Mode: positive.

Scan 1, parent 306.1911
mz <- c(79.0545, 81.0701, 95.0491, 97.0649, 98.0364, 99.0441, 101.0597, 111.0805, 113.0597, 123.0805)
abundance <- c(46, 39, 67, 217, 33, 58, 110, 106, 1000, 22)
ion <- c("C6H7+", NA, "C6H7O+", "C6H9O+", NA, "C5H7O2+", "C5H9O2+", "C7H11O+", "C6H9O2+", NA)
ID: Ion formula C14H28NO6+; adduct and structure open. (p = 1.00). tR 390 s.

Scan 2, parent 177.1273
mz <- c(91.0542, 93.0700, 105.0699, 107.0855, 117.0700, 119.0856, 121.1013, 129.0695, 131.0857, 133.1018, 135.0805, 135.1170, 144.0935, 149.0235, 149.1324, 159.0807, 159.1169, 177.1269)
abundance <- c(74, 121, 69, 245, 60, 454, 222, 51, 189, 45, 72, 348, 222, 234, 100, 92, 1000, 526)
ion <- c("C7H7+ (C5H10O lost)", "C7H9+ (C5H8O lost)", "C8H9+ (C4H8O lost)", "C8H11+ (C4H6O lost)", "C9H9+ (C3H8O lost)", "C9H11+ (C3H6O lost)", "C9H13+ (C3H4O lost)", "C10H9+ (C2H8O lost)", "C10H11+ (C2H6O lost)", "C10H13+ (C2H4O lost)", "C9H11O+ (C3H6 lost)", "C10H15+ (C2H2O lost)", "C11H12+•", NA, "C11H17+ (CO lost)", NA, "C12H15+ (H2O lost)", "precursor")
ID: Ion formula C12H17O+; adduct and structure open. (p = 1.00). tR 400 s.

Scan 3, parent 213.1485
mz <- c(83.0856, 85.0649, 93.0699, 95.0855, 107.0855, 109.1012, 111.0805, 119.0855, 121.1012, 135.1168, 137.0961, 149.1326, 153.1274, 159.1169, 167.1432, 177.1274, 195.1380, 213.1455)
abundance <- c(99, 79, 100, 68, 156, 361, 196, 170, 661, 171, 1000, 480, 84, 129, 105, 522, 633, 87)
ion <- c(NA, NA, "C7H9+", "C7H11+", "C8H11+", "C8H13+", "C7H11O+", "C9H11+ (C3H10O3 lost)", "C9H13+ (C3H8O3 lost)", "C10H15+ (C2H6O3 lost)", "C9H13O+ (C3H8O2 lost)", "C11H17+ (CH2O2 + H2O lost)", "C10H17O+ (C2H4O2 lost)", "C12H15+ (3 H2O lost)", "C11H19O+ (CH2O2 lost)", "C12H17O+ (2 H2O lost)", "C12H19O2+ (H2O lost)", NA)
ID: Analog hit: Loliolide | CC1(C)CC(O)CC2(C)OC(=O)C=C12 | [M+H]+ | delta +16.0313 | +CH4. Formula C12H20O3, [M+H]+. The scaffold is a hypothesis. tR 406 s.

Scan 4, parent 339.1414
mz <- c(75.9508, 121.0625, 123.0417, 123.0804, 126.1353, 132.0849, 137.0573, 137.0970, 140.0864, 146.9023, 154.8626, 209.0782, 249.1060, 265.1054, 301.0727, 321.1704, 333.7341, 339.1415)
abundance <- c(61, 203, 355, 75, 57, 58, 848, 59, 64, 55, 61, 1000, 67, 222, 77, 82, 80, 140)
ion <- c(NA, "C6H10NaO+", "C5H8NaO2+", "C8H11O+", NA, NA, "C6H10NaO2+", "C9H13O+", NA, NA, NA, "C9H14NaO4+", NA, "C12H18NaO5+ (C3H6O2 lost)", NA, NA, NA, "precursor")
ID: Ion C15H24NaO7+, likely [M+Na]+ of C15H24O7; structure open. (p = 0.91). tR 419 s.

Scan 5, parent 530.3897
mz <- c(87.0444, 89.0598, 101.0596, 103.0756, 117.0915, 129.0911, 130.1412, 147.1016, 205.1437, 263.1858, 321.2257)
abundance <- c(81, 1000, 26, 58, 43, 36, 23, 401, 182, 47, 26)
ion <- c("C4H7O2+", "C4H9O2+", NA, "C5H11O2+", "C6H13O2+", NA, NA, "C7H15O3+", "C10H21O4+", "C13H27O5+", NA)
ID: Ion C25H56NO10+, likely [M+NH4]+ of C25H52O10; structure open. (p = 0.95). tR 432 s.
Structure candidates for C25H52O10 [M+NH4]+, most likely first: CC(CO)OCC(C)OCC(C)OCC(C)OCC(C)OCC(C)OCC(C)OCCOCCO (in silico): 0.08; COCC(O)COC(C)COC(C)COC(C)COC(C)COC(C)COC(C)COC(C)CO: 0.03; not listed: 0.89

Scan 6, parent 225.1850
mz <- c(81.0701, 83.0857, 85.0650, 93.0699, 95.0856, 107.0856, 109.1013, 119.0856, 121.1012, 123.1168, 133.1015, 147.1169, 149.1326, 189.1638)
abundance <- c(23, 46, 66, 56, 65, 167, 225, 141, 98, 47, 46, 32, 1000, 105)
ion <- c(NA, "C6H11+", "C5H9O+", "C7H9+", "C7H11+", "C8H11+", "C8H13+", "C9H11+", "C9H13+", "C9H15+", NA, NA, "C11H17+ (C3H8O2 lost)", "C14H21+ (2 H2O lost)")
ID: Ion C14H25O2+, likely [M+H]+ of C14H24O2; structure open. (p = 0.74). tR 441 s.

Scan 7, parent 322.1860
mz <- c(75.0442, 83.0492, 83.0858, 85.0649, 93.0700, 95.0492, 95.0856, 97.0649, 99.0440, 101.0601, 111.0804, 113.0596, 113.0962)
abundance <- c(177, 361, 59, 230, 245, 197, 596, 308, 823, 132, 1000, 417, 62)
ion <- c("C3H7O2+", "C5H7O+", "C6H11+", "C5H9O+", "C7H9+", "C6H7O+", "C7H11+", "C6H9O+", "C5H7O2+", "C5H9O2+", "C7H11O+", "C6H9O2+", "C7H13O+")
ID: Tentative composition C14H28NO7+. (p = 0.76). tR 442 s.

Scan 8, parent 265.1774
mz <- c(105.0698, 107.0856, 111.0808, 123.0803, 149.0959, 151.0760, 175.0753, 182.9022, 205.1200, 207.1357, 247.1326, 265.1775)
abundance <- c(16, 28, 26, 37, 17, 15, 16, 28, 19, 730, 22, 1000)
ion <- c(NA, NA, NA, "C8H11O+", NA, NA, NA, NA, NA, "C11H20NaO2+ (C3H6O lost)", NA, "precursor")
ID: Ion formula C14H26NaO3+; adduct and structure open. (p = 0.95). tR 445 s.

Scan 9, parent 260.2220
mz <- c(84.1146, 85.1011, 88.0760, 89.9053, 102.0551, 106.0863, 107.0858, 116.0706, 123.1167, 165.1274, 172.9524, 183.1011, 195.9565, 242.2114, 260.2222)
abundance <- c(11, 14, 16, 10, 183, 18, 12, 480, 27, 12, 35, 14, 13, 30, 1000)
ion <- c(NA, NA, NA, NA, "C4H8NO2+", NA, NA, "C5H10NO2+", "C9H15+", NA, NA, NA, NA, "C14H28NO2+ (H2O lost)", "precursor")
ID: Ion C14H30NO3+, likely [M+H]+ of C14H29NO3; structure open. (p = 0.88). tR 456 s.

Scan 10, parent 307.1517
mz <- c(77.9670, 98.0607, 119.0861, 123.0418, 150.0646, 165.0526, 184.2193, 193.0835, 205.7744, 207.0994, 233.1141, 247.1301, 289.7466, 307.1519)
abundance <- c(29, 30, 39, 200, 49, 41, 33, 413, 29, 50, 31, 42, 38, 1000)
ion <- c(NA, NA, "C9H11+", "C5H8NaO2+", NA, "C7H10NaO3+", NA, "C9H14NaO3+", NA, "C10H16NaO3+", "C12H18NaO3+ (C3H6O2 lost)", "C13H20NaO3+ (C2H4O2 lost)", NA, "precursor")
ID: Ion C15H24NaO5+, likely [M+Na]+ of C15H24O5; structure open. (p = 0.95). tR 463 s.

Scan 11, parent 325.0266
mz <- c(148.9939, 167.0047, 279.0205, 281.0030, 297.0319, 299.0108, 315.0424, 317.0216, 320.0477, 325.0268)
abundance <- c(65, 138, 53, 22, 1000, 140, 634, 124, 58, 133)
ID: No confident match or formula. tR 488 s.

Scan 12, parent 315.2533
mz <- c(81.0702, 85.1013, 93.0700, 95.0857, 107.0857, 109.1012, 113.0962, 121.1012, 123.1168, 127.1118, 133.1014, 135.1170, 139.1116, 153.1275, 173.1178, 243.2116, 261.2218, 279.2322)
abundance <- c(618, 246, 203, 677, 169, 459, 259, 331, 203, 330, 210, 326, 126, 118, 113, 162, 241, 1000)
ion <- c("C6H9+", "C6H13+", "C7H9+", "C7H11+", "C8H11+", "C8H13+", "C7H13O+", "C9H13+", "C9H15+", "C8H15O+", "C10H13+", "C10H15+", "C9H15O+", "C10H17O+", "C9H17O3+", "C18H27+ (H8O4 lost)", "C18H29O+ (3 H2O lost)", "C18H31O2+ (2 H2O lost)")
ID: Ion C18H35O4+, likely [M+H]+ of C18H34O4; structure open. (p = 0.79). tR 536 s.
Structure candidates for C18H34O4 [M+H]+, most likely first: 18-hydroxy-(9,10)-epoxy-octadecanoate, O=C(O)CCCCCCCC1OC1CCCCCCCCO: 0.10; not listed: 0.90

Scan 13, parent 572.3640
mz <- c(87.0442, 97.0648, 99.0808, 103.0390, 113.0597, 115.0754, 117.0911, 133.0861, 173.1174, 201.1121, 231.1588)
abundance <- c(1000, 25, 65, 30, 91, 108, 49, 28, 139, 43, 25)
ion <- c("C4H7O2+", NA, "C6H11O+", NA, "C6H9O2+", "C6H11O2+", "C6H13O2+", NA, "C9H17O3+", "C10H17O4+", NA)
ID: Ion C26H54NO12+, likely [M+NH4]+ of C26H50O12; structure open. (p = 0.86). tR 542 s.

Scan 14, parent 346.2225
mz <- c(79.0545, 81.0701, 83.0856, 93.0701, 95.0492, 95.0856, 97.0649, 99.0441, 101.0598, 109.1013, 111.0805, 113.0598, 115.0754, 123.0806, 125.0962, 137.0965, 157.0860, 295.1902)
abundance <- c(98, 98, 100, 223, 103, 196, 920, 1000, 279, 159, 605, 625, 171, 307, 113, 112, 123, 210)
ion <- c("C6H7+", "C6H9+", "C6H11+", "C7H9+", "C6H7O+", "C7H11+", "C6H9O+", "C5H7O2+", "C5H9O2+", "C8H13+", "C7H11O+", "C6H9O2+", "C6H11O2+", "C8H11O+", "C8H13O+", "C9H13O+", "C8H13O3+", NA)
ID: Ion C17H32NO6+, likely [M+NH4]+ of C17H28O6; structure open. (p = 0.89). tR 565 s.

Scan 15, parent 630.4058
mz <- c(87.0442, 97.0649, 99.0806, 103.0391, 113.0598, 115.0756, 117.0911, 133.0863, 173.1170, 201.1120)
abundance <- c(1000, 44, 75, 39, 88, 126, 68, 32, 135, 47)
ion <- c("C4H7O2+", "C6H9O+", "C6H11O+", NA, "C6H9O2+", "C6H11O2+", "C6H13O2+", NA, "C9H17O3+", "C10H17O4+")
ID: Ion C29H60NO13+, likely [M+NH4]+ of C29H56O13; structure open. (p = 0.91). tR 569 s.

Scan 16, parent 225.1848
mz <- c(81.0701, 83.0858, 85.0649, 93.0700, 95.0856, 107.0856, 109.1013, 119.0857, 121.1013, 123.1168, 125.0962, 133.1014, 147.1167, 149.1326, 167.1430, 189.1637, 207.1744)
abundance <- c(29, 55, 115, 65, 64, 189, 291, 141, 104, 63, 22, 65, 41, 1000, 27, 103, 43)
ion <- c(NA, "C6H11+", "C5H9O+", "C7H9+", "C7H11+", "C8H11+", "C8H13+", "C9H11+", "C9H13+", "C9H15+", NA, NA, "C11H15+ (C3H10O2 lost)", "C11H17+ (C3H8O2 lost)", NA, "C14H21+ (2 H2O lost)", "C14H23O+ (H2O lost)")
ID: Ion C14H25O2+, likely [M+H]+ of C14H24O2; structure open. (p = 0.74). tR 575 s.

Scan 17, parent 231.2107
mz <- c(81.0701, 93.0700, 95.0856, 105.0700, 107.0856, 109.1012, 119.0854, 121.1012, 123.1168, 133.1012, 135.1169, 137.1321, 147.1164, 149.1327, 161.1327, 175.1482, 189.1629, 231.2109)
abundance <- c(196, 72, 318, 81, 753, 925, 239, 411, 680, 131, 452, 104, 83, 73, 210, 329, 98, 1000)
ion <- c("C6H9+", "C7H9+", "C7H11+", "C8H9+", "C8H11+", "C8H13+", "C9H11+", "C9H13+", "C9H15+", "C10H13+ (C7H14 lost)", "C10H15+ (C7H12 lost)", "C10H17+ (C7H10 lost)", "C11H15+ (C6H12 lost)", "C11H17+ (C6H10 lost)", "C12H17+ (C5H10 lost)", "C13H19+ (C4H8 lost)", "C14H21+ (C3H6 lost)", "precursor")
ID: Ion formula C17H27+; adduct and structure open. (p = 1.00). tR 576 s.

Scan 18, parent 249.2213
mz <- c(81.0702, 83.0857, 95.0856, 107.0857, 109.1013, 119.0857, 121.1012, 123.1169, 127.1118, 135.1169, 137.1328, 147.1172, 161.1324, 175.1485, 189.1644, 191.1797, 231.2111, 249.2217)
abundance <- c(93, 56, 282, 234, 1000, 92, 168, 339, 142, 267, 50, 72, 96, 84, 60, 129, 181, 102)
ion <- c("C6H9+", "C6H11+", "C7H11+", "C8H11+", "C8H13+", "C9H11+", "C9H13+", "C9H15+", "C8H15O+", "C10H15+", "C10H17+", "C11H15+", "C12H17+ (C5H12O lost)", "C13H19+ (C4H10O lost)", "C14H21+ (C3H8O lost)", "C14H23+ (C3H6O lost)", "C17H27+ (H2O lost)", "precursor")
ID: Ion formula C17H29O+; adduct and structure open. (p = 1.00). tR 577 s.

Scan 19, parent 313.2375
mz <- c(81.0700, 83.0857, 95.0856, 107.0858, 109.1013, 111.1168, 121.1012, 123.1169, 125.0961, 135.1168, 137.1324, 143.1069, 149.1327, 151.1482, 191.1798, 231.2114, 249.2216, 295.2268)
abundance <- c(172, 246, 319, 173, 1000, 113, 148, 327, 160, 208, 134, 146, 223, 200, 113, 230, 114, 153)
ion <- c("C6H9+", "C6H11+", "C7H11+", "C8H11+", "C8H13+", "C8H15+", "C9H13+", "C9H15+", "C8H13O+", "C10H15+", "C10H17+", NA, "C11H17+", "C11H19+", "C14H23+", "C17H27+ (CH6O4 lost)", "C17H29O+ (CH2O2 + H2O lost)", "C18H31O3+ (H2O lost)")
ID: Level 3: related to the [M+H]+ ion of Nephrosteranic acid, CCCCCCCCCCCC1OC(=O)C(C)C1C(=O)O, with +CH2 (+14.0157 Da). Formula C18H32O4, [M+H]+. The scaffold is a hypothesis. tR 579 s.

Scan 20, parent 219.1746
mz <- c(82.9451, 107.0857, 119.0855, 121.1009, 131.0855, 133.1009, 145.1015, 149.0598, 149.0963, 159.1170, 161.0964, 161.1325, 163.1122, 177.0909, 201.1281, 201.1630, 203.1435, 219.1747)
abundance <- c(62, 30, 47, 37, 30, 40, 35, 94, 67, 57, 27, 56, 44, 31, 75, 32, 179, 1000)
ion <- c(NA, "C8H11+", "C9H11+", "C9H13+ (C6H10O lost)", "C10H11+ (C5H12O lost)", "C10H13+ (C5H10O lost)", "C11H13+ (C4H10O lost)", NA, "C10H13O+ (C5H10 lost)", "C12H15+ (C3H8O lost)", "C11H13O+ (C4H10 lost)", "C12H17+ (C3H6O lost)", "C11H15O+ (C4H8 lost)", NA, NA, "C15H21+ (H2O lost)", "C14H19O+ (CH4 lost)", "precursor")
ID: Ion formula C15H23O+; adduct and structure open. (p = 1.00). tR 586 s.
Structure candidates for C15H24O2 [M+H-H2O]+, most likely first: 2,6-di-tert-butyl-4-methoxyphenol, COc1cc(C(C)(C)C)c(O)c(C(C)(C)C)c1: 0.30; 3,5-Di-tert-butyl-4-hydroxybenzyl alcohol, CC(C)(C)c1cc(CO)cc(C(C)(C)C)c1O: 0.05; not listed: 0.65

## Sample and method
Instrument: Q Exactive
Sample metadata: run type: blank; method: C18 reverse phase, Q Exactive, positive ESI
Title: Lab ETNP 2017 and 2018
Tags: DOM, marine metabolomes
